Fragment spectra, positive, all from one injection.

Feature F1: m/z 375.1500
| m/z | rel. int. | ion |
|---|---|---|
| 132.0655 | 100 | C5H10NO3+ |
| 173.0557 | 59 | C6H9N2O4+ |
| 199.0712 | 20 | C8H11N2O4+ |
| 145.0607 | 12 | C5H9N2O3+ |
| 203.1023 | 10 | C8H15N2O4+ |
| 86.0599 | 7 | C4H8NO+ |
| 216.0982 | 7 | C8H14N3O4+ |
| 244.0927 | 5 | C9H14N3O5+ |
| 277.0865 | 3 |  |
| 214.9873 | 2 |  |
| 232.9970 | 2 |  |
| 339.0529 | 2 |  |
| 259.0746 | 1 |  |
| 198.0876 | 1 |  |
| 86.0962 | 1 |  |
| 147.0760 | 1 |  |
| 127.0507 | 1 |  |
| 315.0150 | 1 |  |
Call: Likely formula C14H22N4O8 ([M+H]+, ion C14H23N4O8+). Retention 81 s.

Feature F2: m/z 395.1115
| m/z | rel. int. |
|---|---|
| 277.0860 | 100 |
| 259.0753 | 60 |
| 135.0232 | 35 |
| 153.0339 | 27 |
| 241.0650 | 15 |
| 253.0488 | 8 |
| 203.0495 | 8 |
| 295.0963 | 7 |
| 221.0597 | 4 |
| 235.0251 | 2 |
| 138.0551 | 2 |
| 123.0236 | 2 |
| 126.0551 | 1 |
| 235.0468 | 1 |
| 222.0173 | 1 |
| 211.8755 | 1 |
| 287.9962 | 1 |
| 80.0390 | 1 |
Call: Not annotated. Retention 84 s.

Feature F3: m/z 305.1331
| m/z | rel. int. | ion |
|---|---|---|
| 186.0759 | 100 | C8H12NO4+ (*C(CCN1CCC1C(=O)O)C(=O)O) |
| 114.0549 | 33 | C5H8NO2+ (*CN1CCC1C(=O)O) |
| 287.1230 | 26 | C12H19N2O6+ (H2O lost) |
| 142.0862 | 23 | C7H12NO2+ |
| 185.0920 | 12 | C8H13N2O3+ |
| 204.0865 | 11 | C8H14NO5+ (*CCC(NCCC(O)C(=O)O)C(=O)O) |
| 241.1180 | 9 | C11H17N2O4+ (CH2O2 + H2O lost) |
| 146.0811 | 8 | C6H12NO3+ |
| 197.0919 | 7 | C9H13N2O3+ |
| 158.0810 | 7 | C7H12NO3+ |
| 169.0969 | 6 | C8H13N2O2+ |
| 305.1335 | 5 | C12H21N2O7+ (precursor) |
| 160.0970 | 3 | C7H14NO3+ |
| 168.0655 | 3 | C8H10NO3+ |
| 215.1025 | 3 | C9H15N2O4+ (*CNC(CCN1CCC1C(=O)O)C(=O)O) |
| 70.0652 | 2 | C4H8N+ |
| 140.0707 | 2 | C7H10NO2+ |
| 286.1393 | 2 |  |
| 133.0608 | 2 |  |
| 86.0599 | 2 | C4H8NO+ |
| 102.0549 | 2 | C4H8NO2+ (*N1CCC1C(=O)O) |
| 171.1123 | 2 | C8H15N2O2+ |
| 58.0654 | 1 |  |
| 259.1288 | 1 | C11H19N2O5+ (CH2O2 lost) |
| 112.0869 | 1 |  |
| 173.0556 | 1 |  |
| 141.1025 | 1 |  |
Call: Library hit: Deoxymugineic acid (DMA); C12H20N2O7; [M+H]+; O=C(O)C(O)CCNC(CCN1CCC1C(=O)O)C(=O)O. (Carboxylic acids and derivatives). Retention 37 s.

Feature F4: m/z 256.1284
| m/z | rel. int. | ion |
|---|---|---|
| 155.0814 | 100 | C7H11N2O2+ |
| 114.0549 | 34 | C5H8NO2+ |
| 256.1288 | 16 | C11H18N3O4+ (precursor) |
| 124.0393 | 16 | C6H6NO2+ |
| 97.0760 | 7 | C5H9N2+ |
| 97.0285 | 5 | C5H5O2+ |
| 110.0714 | 4 | C5H8N3+ |
| 127.0867 | 4 | C6H11N2O+ |
| 156.0769 | 3 |  |
| 99.0914 | 3 |  |
| 84.0810 | 2 |  |
| 70.0652 | 2 |  |
| 83.0602 | 2 |  |
| 127.0502 | 2 |  |
| 86.0600 | 2 |  |
| 111.0916 | 2 |  |
| 123.0551 | 2 |  |
| 73.0284 | 1 |  |
| 69.0699 | 1 |  |
| 130.0501 | 1 |  |
| 57.0702 | 1 |  |
| 72.0807 | 1 |  |
| 95.0855 | 1 |  |
| 221.0101 | 1 |  |
| 69.0334 | 1 |  |
Call: The ion is C11H18N3O4+. Class: Carboxylic acids and derivatives. Retention 44 s.

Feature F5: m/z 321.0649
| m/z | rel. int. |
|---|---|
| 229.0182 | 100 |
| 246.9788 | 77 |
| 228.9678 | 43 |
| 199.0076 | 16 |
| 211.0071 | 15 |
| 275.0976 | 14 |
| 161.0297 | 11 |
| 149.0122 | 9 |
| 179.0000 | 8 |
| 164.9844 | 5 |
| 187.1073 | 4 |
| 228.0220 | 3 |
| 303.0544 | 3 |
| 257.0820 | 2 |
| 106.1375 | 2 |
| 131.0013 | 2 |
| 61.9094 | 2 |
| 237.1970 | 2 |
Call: No confident match or formula. Retention 77 s.

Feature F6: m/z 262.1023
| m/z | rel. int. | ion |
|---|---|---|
| 172.0716 | 100 | C6H10N3O3+ (C3H6O3 lost) |
| 159.0764 | 84 | C6H11N2O3+ |
| 130.0499 | 78 | C5H8NO3+ |
| 262.1032 | 69 | C9H16N3O6+ (precursor) |
| 147.0763 | 57 | C5H11N2O3+ |
| 133.0607 | 37 | C4H9N2O3+ |
| 70.0288 | 32 | C3H4NO+ |
| 84.0444 | 29 | C4H6NO+ |
| 129.0658 | 25 | C5H9N2O2+ |
| 84.0807 | 25 | C5H10N+ |
| 147.1127 | 22 | C6H15N2O2+ |
| 132.0656 | 20 | C5H10NO3+ |
| 217.0818 | 20 | C8H13N2O5+ (CH3NO lost) |
| 199.1075 | 18 |  |
| 102.0548 | 17 | C4H8NO2+ |
| 187.0711 | 17 | C7H11N2O4+ (C2H5NO2 lost) |
| 141.0658 | 16 | C6H9N2O2+ |
| 90.0549 | 12 | C3H8NO2+ |
| 145.0606 | 12 | C5H9N2O3+ |
| 244.0935 | 12 | C9H14N3O5+ (H2O lost) |
| 101.0709 | 12 | C4H9N2O+ |
| 182.0447 | 11 | C8H8NO4+ (CH8N2O2 lost) |
| 88.0393 | 11 | C3H6NO2+ |
| 173.0555 | 10 | C6H9N2O4+ (C3H7NO2 lost) |
| 228.0496 | 10 |  |
| 130.0862 | 9 | C6H12NO2+ |
| 126.0661 | 9 | C5H8N3O+ |
| 199.0710 | 9 | C8H11N2O4+ (CH5NO2 lost) |
Call: Likely formula C9H15N3O6 ([M+H]+, ion C9H16N3O6+). Retention 41 s.

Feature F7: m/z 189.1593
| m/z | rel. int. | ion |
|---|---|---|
| 130.0862 | 100 | C6H12NO2+ (C3H9N lost) |
| 189.1597 | 72 | C9H21N2O2+ (precursor) |
| 72.0808 | 64 | C4H10N+ |
| 84.0808 | 59 | C5H10N+ |
| 100.0756 | 52 | C5H10NO+ (C4H11NO lost) |
| 60.0810 | 43 | C3H10N+ |
| 171.1491 | 25 | C9H19N2O+ (H2O lost) |
| 117.1022 | 12 | C5H13N2O+ (C4H8O lost) |
| 73.0841 | 6 |  |
| 101.0788 | 6 |  |
| 172.1537 | 5 |  |
| 144.1382 | 2 |  |
Call: The ion is C9H21N2O2+. Retention 36 s.

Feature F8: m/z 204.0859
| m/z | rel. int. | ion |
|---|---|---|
| 204.0865 | 100 | C8H14NO5+ (precursor) |
| 158.0811 | 61 | C7H12NO3+ (CH2O2 lost) |
| 114.0549 | 34 | C5H8NO2+ (C3H6O3 lost) |
| 70.0652 | 16 | C4H8N+ |
| 126.0549 | 10 | C6H8NO2+ (C2H6O3 lost) |
| 103.0389 | 10 | C4H7O3+ |
| 138.0550 | 9 | C7H8NO2+ (CH6O3 lost) |
| 144.0654 | 8 | C6H10NO3+ (C2H4O2 lost) |
| 84.0443 | 6 | C4H6NO+ |
| 102.0549 | 6 | C4H8NO2+ |
| 132.0655 | 6 | C5H10NO3+ (C3H4O2 lost) |
| 186.0752 | 2 | C8H12NO4+ (H2O lost) |
| 116.0707 | 2 |  |
| 60.0446 | 2 |  |
| 56.0498 | 2 |  |
| 168.0650 | 2 |  |
| 88.0870 | 2 |  |
| 98.0599 | 1 |  |
| 97.0285 | 1 |  |
| 85.0285 | 1 |  |
| 86.0600 | 1 |  |
| 96.0441 | 1 |  |
| 158.1289 | 1 |  |
| 127.0390 | 1 |  |
Call: The ion is C8H14NO5+. Class: Carboxylic acids and derivatives. Retention 40 s.
Possible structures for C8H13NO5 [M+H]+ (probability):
- 1-(3-carboxy-3-hydroxypropyl)azetidine-2-carboxylic acid, O=C(O)C(O)CCN1CCC1C(=O)O: 0.36
- something else: 0.64

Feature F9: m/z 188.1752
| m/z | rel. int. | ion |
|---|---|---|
| 188.1756 | 100 | C9H22N3O+ (precursor) |
| 171.1491 | 61 | C9H19N2O+ (NH3 lost) |
| 72.0808 | 49 | C4H10N+ |
| 100.0756 | 38 | C5H10NO+ (*CCCNC(C)=O) |
| 114.0914 | 16 | C6H12NO+ (*CCCCNC(C)=O) |
| 117.1023 | 11 | C5H13N2O+ (C4H9N lost) |
| 58.0654 | 4 | C3H8N+ |
| 131.1182 | 4 | C6H15N2O+ (*NCCCCNC(C)=O) |
| 112.1120 | 3 | C7H14N+ (C2H8N2O lost) |
| 130.0862 | 3 |  |
| 84.0809 | 2 |  |
| 86.0600 | 2 |  |
| 170.1651 | 1 |  |
| 143.1180 | 1 |  |
| 72.0446 | 1 |  |
Call: C9H21N3O, seen as [M+H]+; assigned to N8-Acetylspermidine, CC(=O)NCCCCNCCCN. Class: Carboximidic acids and derivatives. Retention 38 s.
Possible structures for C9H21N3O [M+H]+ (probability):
- N8-Acetylspermidine, CC(=O)NCCCCNCCCN: 0.95
- something else: 0.05

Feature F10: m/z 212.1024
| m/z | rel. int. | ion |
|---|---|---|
| 212.1027 | 100 | C9H14N3O3+ (precursor) |
| 109.0760 | 58 | C6H9N2+ |
| 170.0923 | 21 | C7H12N3O2+ (C2H2O lost) |
| 168.1131 | 17 | C8H14N3O+ (CO2 lost) |
| 194.0923 | 13 | C9H12N3O2+ (H2O lost) |
| 153.0659 | 13 | C7H9N2O2+ (C2H5NO lost) |
| 166.0975 | 12 | C8H12N3O+ (CH2O2 lost) |
| 124.0868 | 11 | C6H10N3+ (C3H4O3 lost) |
| 96.0681 | 7 |  |
| 126.1026 | 6 | C6H12N3+ (C3H2O3 lost) |
| 150.1025 | 2 | C8H12N3+ (CH2O3 lost) |
| 195.1131 | 2 |  |
| 84.0807 | 2 |  |
| 195.0762 | 1 | C9H11N2O3+ (NH3 lost) |
| 70.0652 | 1 |  |
| 95.0601 | 1 | C5H7N2+ |
| 83.0604 | 1 | C4H7N2+ |
| 112.0395 | 1 |  |
| 110.0714 | 1 |  |
Call: Tentative: N-Acetyl-3-methylhistidine (C9H13N3O3, [M+H]+), CC(=O)NC(Cc1cncn1C)C(=O)O, or a close isomer. Belongs to Organic acids and derivatives / Carboxylic acids and derivatives. Retention 42 s.

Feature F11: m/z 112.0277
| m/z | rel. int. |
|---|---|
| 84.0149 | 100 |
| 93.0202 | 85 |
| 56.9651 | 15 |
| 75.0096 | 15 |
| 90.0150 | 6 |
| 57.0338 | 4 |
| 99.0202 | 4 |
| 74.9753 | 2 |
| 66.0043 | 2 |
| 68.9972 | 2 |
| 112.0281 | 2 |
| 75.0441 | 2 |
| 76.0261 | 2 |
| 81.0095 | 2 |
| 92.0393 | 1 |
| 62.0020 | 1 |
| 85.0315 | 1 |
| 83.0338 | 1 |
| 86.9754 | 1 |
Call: No annotation. Retention 57 s.

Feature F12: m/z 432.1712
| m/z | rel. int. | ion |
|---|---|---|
| 189.0869 | 100 | C7H13N2O4+ |
| 86.0600 | 18 | C4H8NO+ |
| 173.0556 | 13 | C6H9N2O4+ |
| 199.0713 | 4 |  |
| 145.0608 | 2 |  |
| 171.0763 | 1 |  |
| 260.1228 | 1 |  |
Call: Likely formula C16H25N5O9 ([M+H]+, ion C16H26N5O9+). Retention 78 s.

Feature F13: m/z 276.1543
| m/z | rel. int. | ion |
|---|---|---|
| 130.0861 | 100 | C6H12NO2+ (*CCCCC(N)C(=O)O) |
| 147.1126 | 65 | C6H15N2O2+ (*NCCCCC(N)C(=O)O) |
| 84.0807 | 61 | C5H10N+ |
| 213.1230 | 20 | C10H17N2O3+ (CH5NO2 lost) |
| 259.1284 | 18 | C11H19N2O5+ (NH3 lost) |
| 130.0498 | 17 | C5H8NO3+ (*C(=O)CCC(N)C(=O)O) |
| 167.1177 | 14 | C9H15N2O+ |
| 84.0443 | 10 | C4H6NO+ |
| 129.1021 | 7 | C6H13N2O+ |
| 276.1550 | 4 | C11H22N3O5+ (precursor) |
| 258.1444 | 4 | C11H20N3O4+ (H2O lost) |
| 241.0814 | 3 |  |
| 129.0659 | 2 |  |
| 258.1094 | 1 |  |
| 223.0721 | 1 |  |
Call: Level 2: C11H21N3O5 | [M+H]+ | C(=O)(O)C(N)CCC(=O)NCCCCC(N)C(=O)O. (Organic acids and derivatives > Carboxylic acids and derivatives). Retention 40 s.

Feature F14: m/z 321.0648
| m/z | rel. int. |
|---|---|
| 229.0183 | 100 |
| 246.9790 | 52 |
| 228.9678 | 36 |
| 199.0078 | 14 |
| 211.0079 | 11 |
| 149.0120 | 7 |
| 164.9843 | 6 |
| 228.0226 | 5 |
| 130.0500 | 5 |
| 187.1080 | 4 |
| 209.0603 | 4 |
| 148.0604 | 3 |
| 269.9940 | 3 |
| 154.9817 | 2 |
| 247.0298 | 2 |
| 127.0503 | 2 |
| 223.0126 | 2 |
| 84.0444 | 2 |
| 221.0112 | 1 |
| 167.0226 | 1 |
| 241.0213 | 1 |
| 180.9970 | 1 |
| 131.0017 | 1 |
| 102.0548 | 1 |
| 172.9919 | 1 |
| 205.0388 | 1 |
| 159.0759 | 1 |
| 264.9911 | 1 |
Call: Unassigned. Retention 53 s.

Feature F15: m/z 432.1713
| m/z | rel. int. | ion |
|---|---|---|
| 189.0868 | 100 | C7H13N2O4+ |
| 86.0600 | 18 | C4H8NO+ |
| 173.0557 | 17 | C6H9N2O4+ |
| 199.0710 | 4 | C8H11N2O4+ |
| 70.0651 | 4 | C4H8N+ |
| 145.0607 | 3 |  |
| 101.0711 | 3 |  |
| 98.9840 | 2 |  |
| 116.0708 | 2 |  |
| 84.0807 | 2 |  |
| 260.1230 | 2 |  |
| 127.0502 | 2 |  |
| 190.0824 | 2 |  |
| 185.0920 | 2 |  |
| 84.0443 | 2 |  |
| 172.0716 | 2 |  |
| 129.1021 | 2 |  |
| 216.0975 | 2 |  |
| 132.0655 | 2 |  |
| 72.0808 | 2 |  |
| 70.0287 | 2 |  |
| 155.0815 | 1 |  |
| 244.0926 | 1 |  |
| 127.0869 | 1 |  |
Call: Likely formula C16H25N5O9 ([M+H]+, ion C16H26N5O9+). Retention 44 s.

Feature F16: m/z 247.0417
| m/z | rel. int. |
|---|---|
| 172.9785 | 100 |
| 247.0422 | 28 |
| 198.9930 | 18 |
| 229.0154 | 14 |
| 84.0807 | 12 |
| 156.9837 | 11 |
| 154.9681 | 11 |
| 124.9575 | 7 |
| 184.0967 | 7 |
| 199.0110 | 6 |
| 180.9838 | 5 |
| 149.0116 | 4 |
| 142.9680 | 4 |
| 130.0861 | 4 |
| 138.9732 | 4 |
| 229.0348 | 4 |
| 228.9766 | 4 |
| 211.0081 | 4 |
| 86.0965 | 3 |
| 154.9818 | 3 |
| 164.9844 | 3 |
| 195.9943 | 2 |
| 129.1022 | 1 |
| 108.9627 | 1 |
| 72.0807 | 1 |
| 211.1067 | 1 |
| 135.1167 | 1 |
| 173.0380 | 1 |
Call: Not annotated. Retention 48 s.

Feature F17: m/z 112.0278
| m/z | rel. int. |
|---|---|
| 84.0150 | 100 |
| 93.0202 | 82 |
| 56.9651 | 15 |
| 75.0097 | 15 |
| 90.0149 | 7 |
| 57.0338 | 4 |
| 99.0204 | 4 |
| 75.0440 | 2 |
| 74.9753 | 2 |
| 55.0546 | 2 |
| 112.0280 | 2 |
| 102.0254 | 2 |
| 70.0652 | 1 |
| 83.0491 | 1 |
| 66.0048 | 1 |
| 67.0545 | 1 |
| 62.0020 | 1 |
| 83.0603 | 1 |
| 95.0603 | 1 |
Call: Not annotated. Retention 44 s.

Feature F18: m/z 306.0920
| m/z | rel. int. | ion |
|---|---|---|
| 145.0607 | 100 | C5H9N2O3+ |
| 216.0613 | 95 | C7H10N3O5+ (C3H6O3 lost) |
| 159.0763 | 79 | C6H11N2O3+ |
| 173.0557 | 70 | C6H9N2O4+ |
| 134.0447 | 68 | C4H8NO4+ |
| 127.0501 | 64 | C5H7N2O2+ |
| 84.0808 | 54 | C5H10N+ |
| 171.0763 | 51 | C7H11N2O3+ |
| 70.0288 | 50 | C3H4NO+ |
| 215.1024 | 48 | C9H15N2O4+ (CHNO4 lost) |
| 74.0600 | 46 | C3H8NO+ |
| 191.0660 | 45 | C6H11N2O5+ |
| 288.0822 | 40 | C10H14N3O7+ (H2O lost) |
| 170.0561 | 40 | C6H8N3O3+ |
| 186.0759 | 36 | C8H12NO4+ |
| 88.0393 | 33 | C3H6NO2+ |
| 84.0444 | 33 | C4H6NO+ |
| 189.0869 | 31 | C7H13N2O4+ |
| 143.0816 | 30 | C6H11N2O2+ |
| 70.0651 | 30 | C4H8N+ |
| 217.0816 | 27 | C8H13N2O5+ (C2H3NO3 lost) |
| 130.0498 | 27 | C5H8NO3+ |
| 144.0654 | 26 | C6H10NO3+ |
| 226.0819 | 25 | C9H12N3O4+ (CH4O4 lost) |
| 173.0918 | 24 | C7H13N2O3+ |
| 102.0549 | 24 | C4H8NO2+ |
| 120.0656 | 23 | C4H10NO3+ |
| 141.0658 | 22 | C6H9N2O2+ |
Call: Likely formula C10H15N3O8 ([M+H]+, ion C10H16N3O8+). Retention 42 s.
Possible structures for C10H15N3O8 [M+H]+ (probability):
- Asp-Gly-Asp, NC(CC(=O)O)C(=O)NCC(=O)NC(CC(=O)O)C(=O)O: 0.07
- Gly-Asp-Asp, NCC(=O)NC(CC(=O)O)C(=O)NC(CC(=O)O)C(=O)O: 0.05
- something else: 0.88

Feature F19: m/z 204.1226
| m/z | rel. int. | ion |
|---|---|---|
| 85.0284 | 100 | C4H5O2+ |
| 204.1194 | 45 |  |
| 145.0494 | 24 | C6H9O4+ (C3H9N lost) |
| 60.0810 | 23 | C3H10N+ |
| 100.0756 | 10 | C5H10NO+ |
| 116.0705 | 10 | C5H10NO2+ (C4H8O2 lost) |
| 158.1287 | 9 |  |
| 126.0548 | 8 | C6H8NO2+ (C3H10O2 lost) |
| 158.0809 | 8 | C7H12NO3+ (C2H6O lost) |
| 138.0550 | 8 | C7H8NO2+ (C2H10O2 lost) |
| 97.0285 | 8 | C5H5O2+ |
| 144.0656 | 7 | C6H10NO3+ (C3H8O lost) |
| 90.0547 | 6 | C3H8NO2+ |
| 134.0811 | 5 | C5H12NO3+ (C4H6O lost) |
| 159.0766 | 5 |  |
| 144.1021 | 5 | C7H14NO2+ (C2H4O2 lost) |
| 70.0651 | 5 | C4H8N+ |
| 132.0654 | 4 | C5H10NO3+ (C4H8O lost) |
| 84.0809 | 4 |  |
| 84.0445 | 4 |  |
| 70.0288 | 3 |  |
| 60.0449 | 3 |  |
| 114.0543 | 3 |  |
| 130.0854 | 3 |  |
| 140.0694 | 2 |  |
| 186.0728 | 2 |  |
| 71.0606 | 2 |  |
| 128.0696 | 2 |  |
Call: The ion is C9H18NO4+. Retention 43 s.
Possible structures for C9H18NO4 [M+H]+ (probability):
- Acetylcarnitine, CC(=O)OC(CC(=O)O)C[N+](C)(C)C: 0.30
- something else: 0.70

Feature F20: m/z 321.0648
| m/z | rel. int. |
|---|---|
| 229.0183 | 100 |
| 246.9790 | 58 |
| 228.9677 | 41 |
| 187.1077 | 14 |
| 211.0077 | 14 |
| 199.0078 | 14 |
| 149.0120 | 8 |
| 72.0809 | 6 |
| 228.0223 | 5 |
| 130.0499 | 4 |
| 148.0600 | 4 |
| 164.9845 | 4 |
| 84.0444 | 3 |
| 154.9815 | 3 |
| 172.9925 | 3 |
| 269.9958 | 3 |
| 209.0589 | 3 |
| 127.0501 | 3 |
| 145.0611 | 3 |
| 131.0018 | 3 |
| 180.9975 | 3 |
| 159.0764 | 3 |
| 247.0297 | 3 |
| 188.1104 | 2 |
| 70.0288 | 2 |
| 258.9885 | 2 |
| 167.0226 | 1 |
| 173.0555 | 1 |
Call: Unknown. Retention 47 s.

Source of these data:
Species: Ursus arctos
Instrument: Q Exactive
Study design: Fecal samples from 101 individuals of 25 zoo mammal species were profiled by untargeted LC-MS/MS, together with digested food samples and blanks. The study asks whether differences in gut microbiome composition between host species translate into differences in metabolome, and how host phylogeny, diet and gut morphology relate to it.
Material: feces
Method: LC-MS/MS, Q Exactive, DDA
Extract: 50% methanol
Study: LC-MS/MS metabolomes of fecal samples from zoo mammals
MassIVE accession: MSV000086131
